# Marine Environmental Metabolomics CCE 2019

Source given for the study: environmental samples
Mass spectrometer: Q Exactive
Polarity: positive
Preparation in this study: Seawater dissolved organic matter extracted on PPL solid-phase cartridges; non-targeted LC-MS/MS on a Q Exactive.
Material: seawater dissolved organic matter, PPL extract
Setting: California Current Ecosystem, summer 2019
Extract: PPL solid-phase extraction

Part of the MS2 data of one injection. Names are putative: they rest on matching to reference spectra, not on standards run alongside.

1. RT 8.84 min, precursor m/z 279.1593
[145.101, 0.41] C11H13+
[159.117, 0.39] C12H15+
[173.133, 0.41] C13H17+
[187.112, 0.39] C13H15O+
[201.128, 0.56] C14H17O+
[219.138, 0.67] C14H19O2+
[233.154, 0.38] C15H21O2+
[247.134, 0.37] C15H19O3+
[261.149, 0.39] C16H21O3+
[279.161, 1.00] C16H23O4+ (precursor)
Interpretation: The ion is C16H23O4+.

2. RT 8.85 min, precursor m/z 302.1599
[99.081, 0.15] C6H11O+
[127.076, 0.20] C7H11O2+
[141.055, 0.17] C7H9O3+
[165.091, 0.13] C10H13O2+
[179.107, 0.18] C11H15O2+
[181.122, 0.19] C11H17O2+
[225.112, 0.14] C12H17O4+
[241.236, 0.14]
[267.122, 0.13]
[285.133, 1.00] C14H21O6+
Interpretation: Likely formula C14H20O6 ([M+NH4]+, ion C14H24NO6+).

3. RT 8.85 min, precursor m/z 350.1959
[120.081, 1.00] C8H10N+
[121.065, 0.25] C8H9O+
[131.049, 0.16] C9H7O+
[163.075, 0.22] C10H11O2+
[180.102, 0.59] C10H14NO2+
[258.152, 0.21]
[290.175, 0.20] C17H24NO3+
[315.159, 0.17] C19H23O4+
[318.171, 0.16] C18H24NO4+
[333.170, 0.28] C19H25O5+
Interpretation: The ion is C19H28NO5+. Class: Carboxylic acids and derivatives.

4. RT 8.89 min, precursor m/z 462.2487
[81.071, 0.17] C6H9+
[105.070, 0.18] C8H9+
[107.086, 0.17] C8H11+
[119.086, 0.17] C9H11+
[147.117, 0.20] C11H15+
[173.132, 0.23] C13H17+
[300.160, 0.26] C18H22NO3+
[318.170, 0.33] C18H24NO4+
[427.213, 0.18] C25H31O6+
[444.238, 1.00] C25H34NO6+
Interpretation: The ion is C25H36NO7+.

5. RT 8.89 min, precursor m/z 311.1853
[101.060, 0.92] C5H9O2+
[109.065, 0.33] C7H9O+
[129.055, 1.00] C6H9O3+
[181.086, 0.73] C10H13O3+
[233.154, 0.47] C15H21O2+
[251.128, 0.35] C14H19O4+
[251.165, 0.24] C15H23O3+
[261.149, 0.40] C16H21O3+
[279.160, 0.49] C16H23O4+
[293.177, 0.22]
Interpretation: The ion is C17H27O5+.

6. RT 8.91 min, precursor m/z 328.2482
[81.071, 0.05]
[95.086, 0.06]
[99.081, 0.04]
[123.081, 0.05] C8H11O+
[140.107, 0.28] C8H14NO+
[141.091, 0.05]
[158.118, 1.00] C8H16NO2+
[176.128, 0.42] C8H18NO3+
[310.238, 0.13] C18H32NO3+
[328.249, 0.31] C18H34NO4+ (precursor)
Interpretation: C18H33NO4, [M+H]+: CC(C)CC1NC(=O)CCCCCCCC(C)OC(=O)CC1O or an isomer (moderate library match).

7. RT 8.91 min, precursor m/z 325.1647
[145.101, 0.07] C11H13+
[151.076, 0.08] C9H11O2+
[159.117, 0.07] C12H15+
[173.096, 0.07] C12H13O+
[187.112, 0.09] C13H15O+
[197.081, 1.00] C10H13O4+
[205.122, 0.07] C13H17O2+
[215.107, 0.11] C14H15O2+
[233.117, 0.16] C14H17O3+
[293.138, 0.23] C16H21O5+
Interpretation: Likely formula C17H24O6 ([M+H]+, ion C17H25O6+).

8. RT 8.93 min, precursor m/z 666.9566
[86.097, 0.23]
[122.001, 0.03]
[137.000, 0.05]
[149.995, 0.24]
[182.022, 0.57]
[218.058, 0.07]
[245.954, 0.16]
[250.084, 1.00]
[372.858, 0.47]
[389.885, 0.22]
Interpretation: Not annotated.

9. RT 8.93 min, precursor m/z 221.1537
[105.070, 0.07] C8H9+
[119.086, 0.09] C9H11+
[121.101, 0.57] C9H13+
[123.081, 0.36] C8H11O+
[145.101, 0.06] C11H13+
[147.117, 1.00] C11H15+
[163.112, 0.59] C11H15O+
[165.091, 0.42] C10H13O2+
[189.127, 0.68] C13H17O+
[221.154, 0.69] C14H21O2+ (precursor)
Interpretation: The ion is C14H21O2+.

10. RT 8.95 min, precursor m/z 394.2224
[271.169, 0.38]
[285.149, 0.32] C18H21O3+
[299.164, 0.76] C19H23O3+
[317.175, 0.45] C19H25O4+
[327.159, 0.62] C20H23O4+
[331.191, 0.54] C20H27O4+
[345.170, 0.88] C20H25O5+
[359.186, 1.00] C21H27O5+
[377.158, 0.35]
[377.196, 0.82] C21H29O6+
Interpretation: Likely formula C21H28O6 ([M+NH4]+, ion C21H32NO6+).

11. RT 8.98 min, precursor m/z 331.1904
[107.086, 0.28] C8H11+
[119.086, 0.32] C9H11+
[183.117, 0.31] C14H15+
[187.112, 0.27] C13H15O+
[211.112, 0.27] C15H15O+
[271.133, 0.39] C17H19O3+
[271.169, 0.36] C18H23O2+
[285.185, 0.38] C19H25O2+
[313.180, 0.42] C20H25O3+
[331.191, 1.00] C20H27O4+ (precursor)
Interpretation: The ion is C20H27O4+.

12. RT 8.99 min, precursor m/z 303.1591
[105.070, 0.33] C8H9+
[119.086, 0.31] C9H11+
[133.101, 0.30] C10H13+
[143.086, 0.44] C11H11+
[157.102, 0.32] C12H13+
[197.133, 0.49] C15H17+
[243.137, 0.40]
[257.154, 0.50] C17H21O2+
[285.149, 0.42] C18H21O3+
[303.159, 1.00] C18H23O4+ (precursor)
Interpretation: The ion is C18H23O4+.

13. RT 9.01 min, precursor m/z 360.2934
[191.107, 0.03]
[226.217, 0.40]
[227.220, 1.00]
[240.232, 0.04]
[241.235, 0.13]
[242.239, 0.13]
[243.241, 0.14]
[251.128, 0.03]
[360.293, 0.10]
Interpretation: No confident match or formula.

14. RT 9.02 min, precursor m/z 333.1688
[145.102, 0.34] C11H13+
[171.117, 0.37] C13H15+
[213.127, 0.41] C15H17O+
[227.143, 0.35] C16H19O+
[255.138, 0.44] C17H19O2+
[273.149, 0.41] C17H21O3+
[301.144, 0.54] C18H21O4+
[315.159, 0.50] C19H23O4+
[315.196, 0.46]
[333.169, 1.00] C19H25O5+ (precursor)
Interpretation: The ion is C19H25O5+.

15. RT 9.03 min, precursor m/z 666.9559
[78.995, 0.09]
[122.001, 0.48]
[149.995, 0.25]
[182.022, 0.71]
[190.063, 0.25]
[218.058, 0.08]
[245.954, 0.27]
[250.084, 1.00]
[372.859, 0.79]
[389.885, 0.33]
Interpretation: Not annotated.

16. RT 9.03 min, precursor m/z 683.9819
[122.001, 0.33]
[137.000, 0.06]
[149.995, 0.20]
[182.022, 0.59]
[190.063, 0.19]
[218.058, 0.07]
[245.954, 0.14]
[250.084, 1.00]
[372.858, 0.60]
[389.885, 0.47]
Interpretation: Unknown.

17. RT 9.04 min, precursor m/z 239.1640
[85.065, 0.30] C5H9O+
[109.065, 0.24] C7H9O+
[119.086, 0.17] C9H11+
[137.096, 0.41] C9H13O+
[151.076, 0.17] C9H11O2+
[179.107, 0.27] C11H15O2+
[179.143, 0.23] C12H19O+
[193.123, 0.44] C12H17O2+
[221.154, 0.60] C14H21O2+
[239.164, 1.00] C14H23O3+ (precursor)
Interpretation: Likely formula C14H22O3 ([M+H]+, ion C14H23O3+).

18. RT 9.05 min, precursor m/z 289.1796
[187.112, 0.25] C13H15O+
[211.112, 0.20] C15H15O+
[215.107, 0.21] C14H15O2+
[229.122, 0.48] C15H17O2+
[229.158, 0.24] C16H21O+
[243.138, 0.24] C16H19O2+
[243.174, 0.22] C17H23O+
[257.117, 0.24]
[271.170, 0.52] C18H23O2+
[289.180, 1.00] C18H25O3+ (precursor)
Interpretation: The ion is C18H25O3+.

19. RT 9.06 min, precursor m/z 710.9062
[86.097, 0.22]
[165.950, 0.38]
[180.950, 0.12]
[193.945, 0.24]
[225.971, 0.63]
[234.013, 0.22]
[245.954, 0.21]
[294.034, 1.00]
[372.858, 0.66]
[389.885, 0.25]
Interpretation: Unassigned.

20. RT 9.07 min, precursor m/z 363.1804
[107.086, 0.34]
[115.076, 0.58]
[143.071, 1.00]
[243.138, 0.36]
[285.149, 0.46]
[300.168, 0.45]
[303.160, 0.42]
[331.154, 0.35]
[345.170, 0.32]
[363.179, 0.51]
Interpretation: Unassigned.
